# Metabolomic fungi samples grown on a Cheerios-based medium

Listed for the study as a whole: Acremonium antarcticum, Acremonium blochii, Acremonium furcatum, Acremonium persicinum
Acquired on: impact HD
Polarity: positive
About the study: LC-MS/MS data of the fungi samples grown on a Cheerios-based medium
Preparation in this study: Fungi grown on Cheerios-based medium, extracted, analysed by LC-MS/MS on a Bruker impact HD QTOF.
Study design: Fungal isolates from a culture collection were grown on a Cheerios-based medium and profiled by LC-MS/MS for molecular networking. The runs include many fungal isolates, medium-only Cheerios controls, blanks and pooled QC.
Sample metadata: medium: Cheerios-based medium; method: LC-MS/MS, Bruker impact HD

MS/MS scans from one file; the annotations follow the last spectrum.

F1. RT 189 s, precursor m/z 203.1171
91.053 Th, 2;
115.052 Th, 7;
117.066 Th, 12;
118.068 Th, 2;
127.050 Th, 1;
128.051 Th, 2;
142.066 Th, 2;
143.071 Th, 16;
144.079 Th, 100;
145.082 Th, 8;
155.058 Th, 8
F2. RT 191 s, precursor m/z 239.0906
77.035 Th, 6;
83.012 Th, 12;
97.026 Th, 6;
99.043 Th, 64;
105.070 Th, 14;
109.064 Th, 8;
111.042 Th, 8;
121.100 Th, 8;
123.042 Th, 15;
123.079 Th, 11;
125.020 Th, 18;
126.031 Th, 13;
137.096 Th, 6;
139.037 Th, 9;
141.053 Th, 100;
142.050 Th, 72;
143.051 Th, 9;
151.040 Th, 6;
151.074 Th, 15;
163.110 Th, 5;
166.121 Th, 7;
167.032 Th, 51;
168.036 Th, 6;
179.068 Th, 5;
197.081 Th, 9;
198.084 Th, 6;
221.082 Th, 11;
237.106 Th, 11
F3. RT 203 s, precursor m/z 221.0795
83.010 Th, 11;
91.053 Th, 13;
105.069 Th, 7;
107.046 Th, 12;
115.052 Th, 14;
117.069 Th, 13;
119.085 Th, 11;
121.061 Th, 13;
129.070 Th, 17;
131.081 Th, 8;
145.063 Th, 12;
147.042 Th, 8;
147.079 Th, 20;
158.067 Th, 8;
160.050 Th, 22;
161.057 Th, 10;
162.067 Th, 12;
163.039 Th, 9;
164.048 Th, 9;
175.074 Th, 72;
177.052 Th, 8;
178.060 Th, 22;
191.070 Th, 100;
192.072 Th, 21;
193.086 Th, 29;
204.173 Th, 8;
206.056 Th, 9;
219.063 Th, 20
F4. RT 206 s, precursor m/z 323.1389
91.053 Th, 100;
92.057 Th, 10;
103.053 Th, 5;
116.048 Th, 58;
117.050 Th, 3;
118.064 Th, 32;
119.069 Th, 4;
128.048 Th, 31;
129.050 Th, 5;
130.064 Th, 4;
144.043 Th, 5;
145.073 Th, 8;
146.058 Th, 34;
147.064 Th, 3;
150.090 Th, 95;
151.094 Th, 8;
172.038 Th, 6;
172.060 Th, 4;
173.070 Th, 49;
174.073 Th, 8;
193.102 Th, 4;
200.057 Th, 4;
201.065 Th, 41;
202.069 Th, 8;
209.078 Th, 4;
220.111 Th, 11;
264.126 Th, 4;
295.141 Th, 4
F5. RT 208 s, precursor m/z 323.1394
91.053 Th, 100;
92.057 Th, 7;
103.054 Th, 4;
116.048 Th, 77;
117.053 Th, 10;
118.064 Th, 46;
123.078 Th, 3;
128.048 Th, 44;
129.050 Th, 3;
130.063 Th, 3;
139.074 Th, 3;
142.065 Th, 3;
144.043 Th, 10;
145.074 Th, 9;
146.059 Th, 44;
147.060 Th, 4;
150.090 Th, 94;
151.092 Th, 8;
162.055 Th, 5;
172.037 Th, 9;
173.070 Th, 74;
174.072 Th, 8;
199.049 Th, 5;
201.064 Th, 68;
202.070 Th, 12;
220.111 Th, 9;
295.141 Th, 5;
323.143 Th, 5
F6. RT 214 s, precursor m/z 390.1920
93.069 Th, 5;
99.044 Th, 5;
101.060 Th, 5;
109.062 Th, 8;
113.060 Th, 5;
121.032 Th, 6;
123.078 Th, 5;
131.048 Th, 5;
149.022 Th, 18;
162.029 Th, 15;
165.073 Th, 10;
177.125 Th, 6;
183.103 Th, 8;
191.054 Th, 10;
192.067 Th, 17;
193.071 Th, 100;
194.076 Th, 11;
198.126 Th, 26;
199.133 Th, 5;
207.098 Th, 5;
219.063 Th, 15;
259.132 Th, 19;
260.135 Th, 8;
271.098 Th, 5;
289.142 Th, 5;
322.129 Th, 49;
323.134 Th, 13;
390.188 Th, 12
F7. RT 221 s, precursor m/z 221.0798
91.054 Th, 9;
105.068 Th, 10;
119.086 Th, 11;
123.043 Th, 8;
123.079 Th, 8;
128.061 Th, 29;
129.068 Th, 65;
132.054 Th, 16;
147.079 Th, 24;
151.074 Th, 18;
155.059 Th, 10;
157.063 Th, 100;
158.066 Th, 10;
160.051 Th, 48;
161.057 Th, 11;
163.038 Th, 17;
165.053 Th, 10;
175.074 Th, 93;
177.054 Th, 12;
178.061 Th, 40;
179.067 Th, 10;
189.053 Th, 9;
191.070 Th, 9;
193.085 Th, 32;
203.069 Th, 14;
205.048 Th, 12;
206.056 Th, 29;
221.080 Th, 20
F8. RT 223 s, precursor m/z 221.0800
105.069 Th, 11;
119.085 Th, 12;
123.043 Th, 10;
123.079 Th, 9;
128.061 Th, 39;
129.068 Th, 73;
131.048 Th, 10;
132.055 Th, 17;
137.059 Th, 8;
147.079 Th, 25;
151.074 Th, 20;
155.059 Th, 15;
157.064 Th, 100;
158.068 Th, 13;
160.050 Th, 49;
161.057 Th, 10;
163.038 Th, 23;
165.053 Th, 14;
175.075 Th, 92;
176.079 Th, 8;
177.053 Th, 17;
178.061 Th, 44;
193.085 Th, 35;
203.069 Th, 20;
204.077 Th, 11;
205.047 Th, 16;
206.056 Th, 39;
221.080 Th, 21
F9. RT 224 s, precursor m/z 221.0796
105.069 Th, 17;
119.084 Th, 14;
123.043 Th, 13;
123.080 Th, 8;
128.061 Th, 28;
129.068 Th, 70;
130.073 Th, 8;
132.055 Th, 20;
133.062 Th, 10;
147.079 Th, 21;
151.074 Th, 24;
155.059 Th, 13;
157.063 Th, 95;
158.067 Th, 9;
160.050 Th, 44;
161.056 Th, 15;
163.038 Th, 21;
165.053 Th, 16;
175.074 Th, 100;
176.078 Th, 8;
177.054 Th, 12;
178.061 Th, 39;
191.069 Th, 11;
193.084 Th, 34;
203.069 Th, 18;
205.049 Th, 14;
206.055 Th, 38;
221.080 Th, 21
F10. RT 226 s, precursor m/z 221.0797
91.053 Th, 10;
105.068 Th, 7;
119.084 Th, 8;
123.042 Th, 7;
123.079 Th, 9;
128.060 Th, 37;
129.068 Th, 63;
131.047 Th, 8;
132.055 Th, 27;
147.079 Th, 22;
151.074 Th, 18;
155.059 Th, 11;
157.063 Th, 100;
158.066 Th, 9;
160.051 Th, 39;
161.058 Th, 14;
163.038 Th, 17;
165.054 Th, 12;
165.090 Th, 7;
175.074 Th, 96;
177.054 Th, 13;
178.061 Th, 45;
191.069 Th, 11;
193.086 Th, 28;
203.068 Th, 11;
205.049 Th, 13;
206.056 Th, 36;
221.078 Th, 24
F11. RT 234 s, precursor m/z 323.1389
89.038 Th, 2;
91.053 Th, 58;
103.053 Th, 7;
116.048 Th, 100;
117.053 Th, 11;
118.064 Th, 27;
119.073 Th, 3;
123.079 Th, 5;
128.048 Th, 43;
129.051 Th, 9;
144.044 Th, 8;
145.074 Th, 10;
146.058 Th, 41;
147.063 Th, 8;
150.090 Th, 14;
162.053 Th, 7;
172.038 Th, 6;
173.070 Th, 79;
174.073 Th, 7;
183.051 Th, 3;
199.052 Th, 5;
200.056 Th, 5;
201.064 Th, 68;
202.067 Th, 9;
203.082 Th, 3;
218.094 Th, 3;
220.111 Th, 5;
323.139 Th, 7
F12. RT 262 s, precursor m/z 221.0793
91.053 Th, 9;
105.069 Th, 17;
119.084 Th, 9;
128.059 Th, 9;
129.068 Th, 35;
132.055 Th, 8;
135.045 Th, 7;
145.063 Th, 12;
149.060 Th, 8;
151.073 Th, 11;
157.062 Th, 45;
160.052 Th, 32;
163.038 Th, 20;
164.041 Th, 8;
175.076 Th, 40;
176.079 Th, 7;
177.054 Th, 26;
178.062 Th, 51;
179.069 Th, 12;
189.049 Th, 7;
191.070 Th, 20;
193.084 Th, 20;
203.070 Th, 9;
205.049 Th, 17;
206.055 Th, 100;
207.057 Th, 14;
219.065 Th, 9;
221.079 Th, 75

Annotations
F1 (203.1171): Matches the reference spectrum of N-Acetyltryptamine. Formula C12H14N2O, ion [M+H]+, structure CC(=O)NCCc1c[nH]c2ccccc12. Compound class: Indoles and derivatives.
Assigned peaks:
  91.053 C7H7+
  115.052 C9H7+ loss of C3H8N2O
  144.079 C10H10N+ (piece *CCc1c[nH]c2ccccc12)
  155.058 C10H7N2+ loss of C2H8O
F2 (239.0906): Composition C12H15O5+; not identified further.
Assigned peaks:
  83.012 C4H3O2+
  99.043 C5H7O2+
  105.070 C8H9+
  109.064 C7H9O+
  111.042 C6H7O2+
  121.100 C9H13+
  123.079 C8H11O+
  137.096 C9H13O+
  139.037 C7H7O3+
  141.053 C7H9O3+ loss of C5H6O2
  151.074 C9H11O2+ loss of C3H4O3
  167.032 C8H7O4+ loss of C4H8O
  179.068 C10H11O3+ loss of C2H4O2
F3 (221.0795): Best ion formula, uncertain: C12H13O4+.
Assigned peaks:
  91.053 C7H7+
  105.069 C8H9+
  115.052 C9H7+
  117.069 C9H9+
  119.085 C9H11+
  129.070 C10H9+ loss of C2H4O4
  145.063 C10H9O+ loss of C2H4O3
  147.042 C9H7O2+ loss of C3H6O2
  147.079 C10H11O+ loss of C2H2O3
  161.057 C10H9O2+ loss of C2H4O2
  175.074 C11H11O2+ loss of CH2O2
  177.052 C10H9O3+ loss of C2H4O
  191.070 C11H11O3+ loss of CH2O
F4 (323.1389): Ion C19H19N2O3+, likely [M+H]+ of C19H18N2O3; structure open.
Chance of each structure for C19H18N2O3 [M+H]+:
  COC1(Cc2ccccc2)NC(=O)C(=Cc2ccccc2)NC1=O (in silico) (0.13)
  other (0.87)
Assigned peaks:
  91.053 C7H7+
  103.053 C8H7+
  116.048 C8H6N+
  118.064 C8H8N+
  128.048 C9H6N+
  130.064 C9H8N+
  144.043 C9H6NO+
  146.058 C9H8NO+
  150.090 C9H12NO+
  172.038 C10H6NO2+
  173.070 C10H9N2O+
  201.065 C11H9N2O2+
  220.111 C16H14N+
  295.141 C18H19N2O2+ loss of CO
F5 (323.1394): Ion C19H19N2O3+, likely [M+H]+ of C19H18N2O3; structure open.
Chance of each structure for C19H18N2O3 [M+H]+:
  COC1(Cc2ccccc2)NC(=O)C(=Cc2ccccc2)NC1=O (in silico) (0.13)
  other (0.87)
Assigned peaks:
  91.053 C7H7+
  103.054 C8H7+
  116.048 C8H6N+
  118.064 C8H8N+
  128.048 C9H6N+
  144.043 C9H6NO+
  145.074 C9H9N2+
  146.059 C9H8NO+
  150.090 C9H12NO+
  162.055 C9H8NO2+
  172.037 C10H6NO2+
  173.070 C10H9N2O+
  199.049 C11H7N2O2+
  201.064 C11H9N2O2+
  220.111 C16H14N+
  295.141 C18H19N2O2+ loss of CO
F6 (390.1920): [M+H]+ of C22H23N5O2. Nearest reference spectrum Roquefortine C, C=CC(C)(C)C12CC3C(O)=NC(=Cc4cnc[nH]4)C(=O)N3C1Nc1ccccc12; the fit is partial, so an isomer is as likely. (Organoheterocyclic compounds > Indoles and derivatives).
Assigned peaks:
  162.029 C7H4N3O2+
  191.054 C8H7N4O2+
  193.071 C8H9N4O2+
  198.126 C14H16N+
  390.188 C22H24N5O2+ (precursor)
F7 (221.0798): Ion C12H13O4+, likely [M+H]+ of C12H12O4; structure open.
Assigned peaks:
  91.054 C7H7+
  105.068 C8H9+
  123.079 C8H11O+ loss of C4H2O3
  129.068 C10H9+ loss of C2H4O4
  147.079 C10H11O+ loss of C2H2O3
  151.074 C9H11O2+ loss of C3H2O2
  157.063 C11H9O+ loss of CH2O2 + H2O
  161.057 C10H9O2+ loss of C2H4O2
  163.038 C9H7O3+ loss of C3H6O
  165.053 C9H9O3+ loss of C3H4O
  175.074 C11H11O2+ loss of CH2O2
  177.054 C10H9O3+ loss of C2H4O
  189.053 C11H9O3+ loss of CH4O
  191.070 C11H11O3+ loss of CH2O
  193.085 C11H13O3+ loss of CO
  203.069 C12H11O3+ loss of H2O
  205.048 C11H9O4+ loss of CH4
  221.080 C12H13O4+ (precursor)
F8 (221.0800): Ion C12H13O4+, likely [M+H]+ of C12H12O4; structure open.
Assigned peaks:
  105.069 C8H9+
  119.085 C9H11+
  123.079 C8H11O+ loss of C4H2O3
  129.068 C10H9+ loss of C2H4O4
  131.048 C9H7O+ loss of C3H6O3
  137.059 C8H9O2+ loss of C4H4O2
  147.079 C10H11O+ loss of C2H2O3
  151.074 C9H11O2+ loss of C3H2O2
  157.064 C11H9O+ loss of CH2O2 + H2O
  161.057 C10H9O2+ loss of C2H4O2
  163.038 C9H7O3+ loss of C3H6O
  165.053 C9H9O3+ loss of C3H4O
  175.075 C11H11O2+ loss of CH2O2
  177.053 C10H9O3+ loss of C2H4O
  193.085 C11H13O3+ loss of CO
  203.069 C12H11O3+ loss of H2O
  205.047 C11H9O4+ loss of CH4
  221.080 C12H13O4+ (precursor)
F9 (221.0796): Ion C12H13O4+, likely [M+H]+ of C12H12O4; structure open.
Assigned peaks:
  105.069 C8H9+
  119.084 C9H11+
  123.080 C8H11O+ loss of C4H2O3
  129.068 C10H9+ loss of C2H4O4
  133.062 C9H9O+ loss of C3H4O3
  147.079 C10H11O+ loss of C2H2O3
  151.074 C9H11O2+ loss of C3H2O2
  157.063 C11H9O+ loss of CH2O2 + H2O
  163.038 C9H7O3+ loss of C3H6O
  165.053 C9H9O3+ loss of C3H4O
  175.074 C11H11O2+ loss of CH2O2
  177.054 C10H9O3+ loss of C2H4O
  191.069 C11H11O3+ loss of CH2O
  193.084 C11H13O3+ loss of CO
  203.069 C12H11O3+ loss of H2O
  205.049 C11H9O4+ loss of CH4
  221.080 C12H13O4+ (precursor)
F10 (221.0797): Ion C12H13O4+, likely [M+H]+ of C12H12O4; structure open.
Assigned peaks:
  91.053 C7H7+
  105.068 C8H9+
  119.084 C9H11+
  123.079 C8H11O+ loss of C4H2O3
  129.068 C10H9+ loss of C2H4O4
  131.047 C9H7O+ loss of C3H6O3
  147.079 C10H11O+ loss of C2H2O3
  151.074 C9H11O2+ loss of C3H2O2
  157.063 C11H9O+ loss of CH2O2 + H2O
  161.058 C10H9O2+ loss of C2H4O2
  163.038 C9H7O3+ loss of C3H6O
  165.054 C9H9O3+ loss of C3H4O
  165.090 C10H13O2+ loss of C2O2
  175.074 C11H11O2+ loss of CH2O2
  177.054 C10H9O3+ loss of C2H4O
  191.069 C11H11O3+ loss of CH2O
  193.086 C11H13O3+ loss of CO
  203.068 C12H11O3+ loss of H2O
  205.049 C11H9O4+ loss of CH4
  221.078 C12H13O4+ (precursor)
F11 (323.1389): Ion C19H19N2O3+, likely [M+H]+ of C19H18N2O3; structure open.
Chance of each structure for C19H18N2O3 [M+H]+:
  COC1(Cc2ccccc2)NC(=O)C(=Cc2ccccc2)NC1=O (in silico) (0.13)
  other (0.87)
Assigned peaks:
  91.053 C7H7+
  103.053 C8H7+
  116.048 C8H6N+
  118.064 C8H8N+
  123.079 C8H11O+
  128.048 C9H6N+
  144.044 C9H6NO+
  145.074 C9H9N2+
  146.058 C9H8NO+
  150.090 C9H12NO+
  162.053 C9H8NO2+
  172.038 C10H6NO2+
  173.070 C10H9N2O+
  201.064 C11H9N2O2+
  220.111 C16H14N+
  323.139 C19H19N2O3+ (precursor)
F12 (221.0793): Ion C12H13O4+, likely [M+H]+ of C12H12O4; structure open.
Assigned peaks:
  91.053 C7H7+
  105.069 C8H9+
  119.084 C9H11+
  129.068 C10H9+ loss of C2H4O4
  145.063 C10H9O+ loss of C2H4O3
  149.060 C9H9O2+ loss of C3H4O2
  151.073 C9H11O2+ loss of C3H2O2
  157.062 C11H9O+ loss of CH2O2 + H2O
  163.038 C9H7O3+ loss of C3H6O
  177.054 C10H9O3+ loss of C2H4O
  179.069 C10H11O3+ loss of C2H2O
  193.084 C11H13O3+ loss of CO
  203.070 C12H11O3+ loss of H2O
  205.049 C11H9O4+ loss of CH4
  221.079 C12H13O4+ (precursor)
